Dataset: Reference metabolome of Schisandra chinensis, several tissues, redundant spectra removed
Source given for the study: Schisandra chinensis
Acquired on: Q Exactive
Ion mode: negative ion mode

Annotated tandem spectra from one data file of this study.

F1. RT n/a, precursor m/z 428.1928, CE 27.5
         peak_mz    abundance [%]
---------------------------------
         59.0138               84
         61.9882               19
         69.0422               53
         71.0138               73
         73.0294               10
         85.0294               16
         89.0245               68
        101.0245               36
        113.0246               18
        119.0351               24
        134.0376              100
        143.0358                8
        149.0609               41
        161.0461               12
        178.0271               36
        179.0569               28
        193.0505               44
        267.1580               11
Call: Best ion formula, uncertain: C20H30NO9-. Confidence 0.51.
Annotated peaks: 59.0138 C2H3O2-; 71.0138 C3H3O2-; 73.0294 C3H5O2-; 85.0294 C4H5O2-; 89.0245 C3H5O3-; 101.0245 C4H5O3-; 113.0246 C5H5O3-; 119.0351 C4H7O4-; 134.0376 C8H6O2-•; 143.0358 C6H7O4-; 149.0609 C9H9O2-; 161.0461 C6H9O5-; 178.0271 C9H6O4-•; 179.0569 C6H11O6-; 193.0505 C10H9O4-

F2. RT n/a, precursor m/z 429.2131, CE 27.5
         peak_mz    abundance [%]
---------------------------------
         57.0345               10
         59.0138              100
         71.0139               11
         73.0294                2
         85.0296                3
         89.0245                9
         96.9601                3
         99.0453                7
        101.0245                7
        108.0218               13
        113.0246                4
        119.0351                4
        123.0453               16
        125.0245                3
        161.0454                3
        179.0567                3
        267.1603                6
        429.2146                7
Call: Likely formula C21H34O9 ([M-H]-, ion C21H33O9-). Confidence 0.71.
Annotated peaks: 57.0345 C3H5O-; 59.0138 C2H3O2-; 71.0139 C3H3O2-; 89.0245 C3H5O3-; 99.0453 C5H7O2-; 101.0245 C4H5O3-; 108.0218 C6H4O2-•; 123.0453 C7H7O2-; 267.1603 C15H23O4- (C6H10O5 lost); 429.2146 precursor

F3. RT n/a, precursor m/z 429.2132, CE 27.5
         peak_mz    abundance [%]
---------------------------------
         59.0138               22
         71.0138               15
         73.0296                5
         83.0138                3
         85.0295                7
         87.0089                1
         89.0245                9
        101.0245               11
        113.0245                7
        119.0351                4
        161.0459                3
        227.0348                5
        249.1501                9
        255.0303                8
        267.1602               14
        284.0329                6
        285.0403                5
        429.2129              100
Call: Likely formula C21H34O9 ([M-H]-, ion C21H33O9-). Confidence 0.93.
Annotated peaks: 59.0138 C2H3O2-; 71.0138 C3H3O2-; 73.0296 C3H5O2-; 83.0138 C4H3O2-; 85.0295 C4H5O2-; 87.0089 C3H3O3-; 89.0245 C3H5O3-; 101.0245 C4H5O3-; 113.0245 C5H5O3-; 119.0351 C4H7O4-; 161.0459 C6H9O5-; 227.0348 C13H7O4-; 249.1501 C15H21O3- (C6H12O6 lost); 267.1602 C15H23O4- (C6H10O5 lost); 429.2129 precursor

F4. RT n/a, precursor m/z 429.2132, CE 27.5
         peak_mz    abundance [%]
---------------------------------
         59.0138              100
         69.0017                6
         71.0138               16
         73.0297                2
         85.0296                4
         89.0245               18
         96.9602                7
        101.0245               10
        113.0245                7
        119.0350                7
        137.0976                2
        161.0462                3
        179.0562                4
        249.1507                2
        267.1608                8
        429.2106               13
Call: Likely formula C21H34O9 ([M-H]-, ion C21H33O9-). Confidence 0.73.
Annotated peaks: 59.0138 C2H3O2-; 71.0138 C3H3O2-; 85.0296 C4H5O2-; 89.0245 C3H5O3-; 101.0245 C4H5O3-; 113.0245 C5H5O3-; 119.0350 C4H7O4-; 267.1608 C15H23O4- (C6H10O5 lost); 429.2106 precursor

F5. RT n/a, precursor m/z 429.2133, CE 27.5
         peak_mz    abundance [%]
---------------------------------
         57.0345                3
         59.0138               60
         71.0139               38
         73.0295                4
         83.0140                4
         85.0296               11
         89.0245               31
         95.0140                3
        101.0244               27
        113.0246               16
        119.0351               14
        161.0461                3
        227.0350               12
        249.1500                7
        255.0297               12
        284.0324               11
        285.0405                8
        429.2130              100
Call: Likely formula C21H34O9 ([M-H]-, ion C21H33O9-). Confidence 0.94.
Annotated peaks: 57.0345 C3H5O-; 59.0138 C2H3O2-; 71.0139 C3H3O2-; 73.0295 C3H5O2-; 83.0140 C4H3O2-; 85.0296 C4H5O2-; 89.0245 C3H5O3-; 95.0140 C5H3O2-; 101.0244 C4H5O3-; 113.0246 C5H5O3-; 119.0351 C4H7O4-; 161.0461 C6H9O5-; 227.0350 C13H7O4-; 249.1500 C15H21O3- (C6H12O6 lost); 429.2130 precursor

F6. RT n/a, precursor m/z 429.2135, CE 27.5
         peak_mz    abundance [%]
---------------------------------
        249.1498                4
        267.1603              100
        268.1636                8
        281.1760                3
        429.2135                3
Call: Best ion formula, uncertain: C21H33O9-. Confidence 0.79.
Annotated peaks: 249.1498 C15H21O3- (C6H12O6 lost); 267.1603 C15H23O4- (C6H10O5 lost); 429.2135 precursor

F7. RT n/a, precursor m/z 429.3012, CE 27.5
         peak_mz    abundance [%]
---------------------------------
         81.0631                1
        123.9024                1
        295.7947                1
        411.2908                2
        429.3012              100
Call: Composition C27H41O4-; not identified further. Confidence 0.98.
Annotated peaks: 411.2908 C27H39O3- (H2O lost); 429.3012 precursor

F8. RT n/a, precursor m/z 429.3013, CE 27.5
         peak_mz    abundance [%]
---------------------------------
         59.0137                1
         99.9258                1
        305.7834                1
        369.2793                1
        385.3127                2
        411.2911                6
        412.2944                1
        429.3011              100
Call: Composition C27H41O4-; not identified further. Confidence 0.99.
Annotated peaks: 59.0137 C2H3O2-; 385.3127 C26H41O2- (CO2 lost); 411.2911 C27H39O3- (H2O lost); 429.3011 precursor

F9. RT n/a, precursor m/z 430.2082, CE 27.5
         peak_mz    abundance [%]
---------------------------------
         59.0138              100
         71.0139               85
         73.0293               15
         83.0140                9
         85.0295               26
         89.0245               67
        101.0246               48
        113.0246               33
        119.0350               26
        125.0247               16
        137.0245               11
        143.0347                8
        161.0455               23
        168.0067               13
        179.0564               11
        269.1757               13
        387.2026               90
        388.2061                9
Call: Composition C20H32NO9-; not identified further. Confidence 0.96.
Annotated peaks: 59.0138 C2H3O2-; 71.0139 C3H3O2-; 73.0293 C3H5O2-; 83.0140 C4H3O2-; 85.0295 C4H5O2-; 89.0245 C3H5O3-; 101.0246 C4H5O3-; 113.0246 C5H5O3-; 119.0350 C4H7O4-; 125.0247 C6H5O3-; 137.0245 C7H5O3-; 143.0347 C6H7O4-; 161.0455 C6H9O5-; 168.0067 C7H4O5-•; 179.0564 C6H11O6-; 269.1757 C15H25O4- (C5H7NO5 lost); 387.2026 C19H31O8- (HNCO lost)

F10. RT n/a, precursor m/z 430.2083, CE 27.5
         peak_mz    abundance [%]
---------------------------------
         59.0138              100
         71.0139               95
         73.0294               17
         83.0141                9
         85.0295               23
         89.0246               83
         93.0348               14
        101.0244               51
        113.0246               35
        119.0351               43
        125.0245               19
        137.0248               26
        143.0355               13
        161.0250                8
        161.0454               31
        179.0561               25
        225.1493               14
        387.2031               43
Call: Composition C20H32NO9-; not identified further. Confidence 0.96.
Annotated peaks: 59.0138 C2H3O2-; 71.0139 C3H3O2-; 73.0294 C3H5O2-; 83.0141 C4H3O2-; 85.0295 C4H5O2-; 89.0246 C3H5O3-; 93.0348 C6H5O-; 101.0244 C4H5O3-; 113.0246 C5H5O3-; 119.0351 C4H7O4-; 125.0245 C6H5O3-; 137.0248 C7H5O3-; 143.0355 C6H7O4-; 161.0250 C9H5O3-; 161.0454 C6H9O5-; 179.0561 C6H11O6-; 225.1493 C13H21O3-; 387.2031 C19H31O8- (HNCO lost)

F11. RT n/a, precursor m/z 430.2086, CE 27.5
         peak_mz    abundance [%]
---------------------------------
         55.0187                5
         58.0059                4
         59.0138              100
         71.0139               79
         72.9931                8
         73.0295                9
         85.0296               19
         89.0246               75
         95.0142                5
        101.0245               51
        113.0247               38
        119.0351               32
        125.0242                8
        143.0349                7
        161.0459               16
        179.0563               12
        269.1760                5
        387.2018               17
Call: Composition C20H32NO9-; not identified further. Confidence 0.96.
Annotated peaks: 55.0187 C3H3O-; 59.0138 C2H3O2-; 71.0139 C3H3O2-; 72.9931 C2HO3-; 73.0295 C3H5O2-; 85.0296 C4H5O2-; 89.0246 C3H5O3-; 95.0142 C5H3O2-; 101.0245 C4H5O3-; 113.0247 C5H5O3-; 119.0351 C4H7O4-; 125.0242 C6H5O3-; 143.0349 C6H7O4-; 161.0459 C6H9O5-; 179.0563 C6H11O6-; 269.1760 C15H25O4- (C5H7NO5 lost)

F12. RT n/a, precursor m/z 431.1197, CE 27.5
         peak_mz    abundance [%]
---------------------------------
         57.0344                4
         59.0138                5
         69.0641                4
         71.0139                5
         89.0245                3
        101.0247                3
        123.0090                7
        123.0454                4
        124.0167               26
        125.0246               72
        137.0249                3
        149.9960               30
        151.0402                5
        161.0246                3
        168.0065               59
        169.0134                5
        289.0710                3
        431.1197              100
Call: Likely formula C18H24O12 ([M-H]-, ion C18H23O12-). Confidence 0.99.
Annotated peaks: 57.0344 C3H5O-; 59.0138 C2H3O2-; 71.0139 C3H3O2-; 89.0245 C3H5O3-; 101.0247 C4H5O3-; 123.0454 C7H7O2-; 124.0167 C6H4O3-•; 125.0246 C6H5O3-; 137.0249 C7H5O3-; 151.0402 C8H7O3-; 161.0246 C9H5O3-; 168.0065 C7H4O5-•; 431.1197 precursor

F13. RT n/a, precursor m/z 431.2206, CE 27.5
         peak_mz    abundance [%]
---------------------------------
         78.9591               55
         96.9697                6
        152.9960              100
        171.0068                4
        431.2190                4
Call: Lipid LPA 18:3 (C21H37O7P, [M-H]-); chains and positions are not fixed. Confidence 0.97.
Annotated peaks: 78.9591 O3P-; 96.9697 H2O4P-; 152.9960 C3H6O5P-; 171.0068 C3H8O6P-; 431.2190 precursor

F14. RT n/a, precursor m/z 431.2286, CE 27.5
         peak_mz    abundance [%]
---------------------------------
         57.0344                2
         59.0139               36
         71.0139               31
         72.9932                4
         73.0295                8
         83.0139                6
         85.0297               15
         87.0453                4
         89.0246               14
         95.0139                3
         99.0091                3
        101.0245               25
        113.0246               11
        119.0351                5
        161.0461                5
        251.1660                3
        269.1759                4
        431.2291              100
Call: Likely formula C21H36O9 ([M-H]-, ion C21H35O9-). Confidence 0.97.
Annotated peaks: 57.0344 C3H5O-; 59.0139 C2H3O2-; 71.0139 C3H3O2-; 72.9932 C2HO3-; 73.0295 C3H5O2-; 83.0139 C4H3O2-; 85.0297 C4H5O2-; 87.0453 C4H7O2-; 89.0246 C3H5O3-; 95.0139 C5H3O2-; 99.0091 C4H3O3-; 101.0245 C4H5O3-; 113.0246 C5H5O3-; 119.0351 C4H7O4-; 161.0461 C6H9O5-; 251.1660 C15H23O3- (C6H12O6 lost); 269.1759 C15H25O4- (C6H10O5 lost); 431.2291 precursor

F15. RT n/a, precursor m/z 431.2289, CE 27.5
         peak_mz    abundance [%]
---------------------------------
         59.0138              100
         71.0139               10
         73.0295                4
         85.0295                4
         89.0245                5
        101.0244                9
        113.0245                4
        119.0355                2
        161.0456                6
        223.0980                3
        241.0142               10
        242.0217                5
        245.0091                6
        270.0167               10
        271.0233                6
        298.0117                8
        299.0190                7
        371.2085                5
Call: Composition C21H35O9-; not identified further. Confidence 1.00.
Annotated peaks: 59.0138 C2H3O2-; 71.0139 C3H3O2-; 89.0245 C3H5O3-; 101.0244 C4H5O3-; 113.0245 C5H5O3-; 161.0456 C6H9O5-; 371.2085 C19H31O7- (C2H4O2 lost)

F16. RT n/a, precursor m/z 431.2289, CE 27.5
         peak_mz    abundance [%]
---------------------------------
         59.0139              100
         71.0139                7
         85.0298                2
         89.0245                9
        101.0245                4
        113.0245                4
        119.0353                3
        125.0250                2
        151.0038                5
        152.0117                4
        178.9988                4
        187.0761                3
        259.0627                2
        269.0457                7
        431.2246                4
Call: Composition C21H35O9-; not identified further. Confidence 1.00.
Annotated peaks: 59.0139 C2H3O2-; 71.0139 C3H3O2-; 89.0245 C3H5O3-; 431.2246 precursor

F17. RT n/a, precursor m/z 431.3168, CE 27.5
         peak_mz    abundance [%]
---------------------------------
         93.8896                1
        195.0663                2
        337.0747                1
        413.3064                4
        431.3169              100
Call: Composition C27H43O4-; not identified further. Confidence 1.00.
Annotated peaks: 195.0663 C10H11O4-; 413.3064 C27H41O3- (H2O lost); 431.3169 precursor

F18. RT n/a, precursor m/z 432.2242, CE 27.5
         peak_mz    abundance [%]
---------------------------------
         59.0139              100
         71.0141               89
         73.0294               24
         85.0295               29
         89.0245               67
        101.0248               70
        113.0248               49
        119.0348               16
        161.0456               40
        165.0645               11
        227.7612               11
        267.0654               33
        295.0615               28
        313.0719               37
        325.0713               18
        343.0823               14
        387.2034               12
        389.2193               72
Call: Composition C20H34NO9-; not identified further. Confidence 0.94.
Annotated peaks: 59.0139 C2H3O2-; 71.0141 C3H3O2-; 73.0294 C3H5O2-; 85.0295 C4H5O2-; 89.0245 C3H5O3-; 101.0248 C4H5O3-; 113.0248 C5H5O3-; 119.0348 C4H7O4-; 161.0456 C6H9O5-; 387.2034 C19H31O8- (CH3NO lost); 389.2193 C19H33O8- (HNCO lost)

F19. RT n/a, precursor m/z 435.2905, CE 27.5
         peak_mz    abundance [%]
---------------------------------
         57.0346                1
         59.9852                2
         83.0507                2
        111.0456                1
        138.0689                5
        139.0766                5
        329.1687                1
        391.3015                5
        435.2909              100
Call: Likely formula C29H40O3 ([M-H]-, ion C29H39O3-). Confidence 0.96.
Annotated peaks: 57.0346 C3H5O-; 83.0507 C5H7O-; 111.0456 C6H7O2-; 138.0689 C8H10O2-•; 139.0766 C8H11O2-; 391.3015 C28H39O- (CO2 lost); 435.2909 precursor

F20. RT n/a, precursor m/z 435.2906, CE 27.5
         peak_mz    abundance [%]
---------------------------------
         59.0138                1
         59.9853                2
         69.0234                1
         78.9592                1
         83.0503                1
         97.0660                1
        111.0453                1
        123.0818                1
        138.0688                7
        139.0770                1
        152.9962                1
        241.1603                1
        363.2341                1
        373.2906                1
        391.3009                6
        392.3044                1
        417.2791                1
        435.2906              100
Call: Likely formula C29H40O3 ([M-H]-, ion C29H39O3-). Confidence 0.92.
Annotated peaks: 59.0138 C2H3O2-; 83.0503 C5H7O-; 97.0660 C6H9O-; 111.0453 C6H7O2-; 123.0818 C8H11O-; 138.0688 C8H10O2-•; 139.0770 C8H11O2-; 241.1603 C17H21O- (C12H18O2 lost); 363.2341 C25H31O2- (C4H8O lost); 373.2906 C28H37- (CH2O3 lost); 391.3009 C28H39O- (CO2 lost); 435.2906 precursor
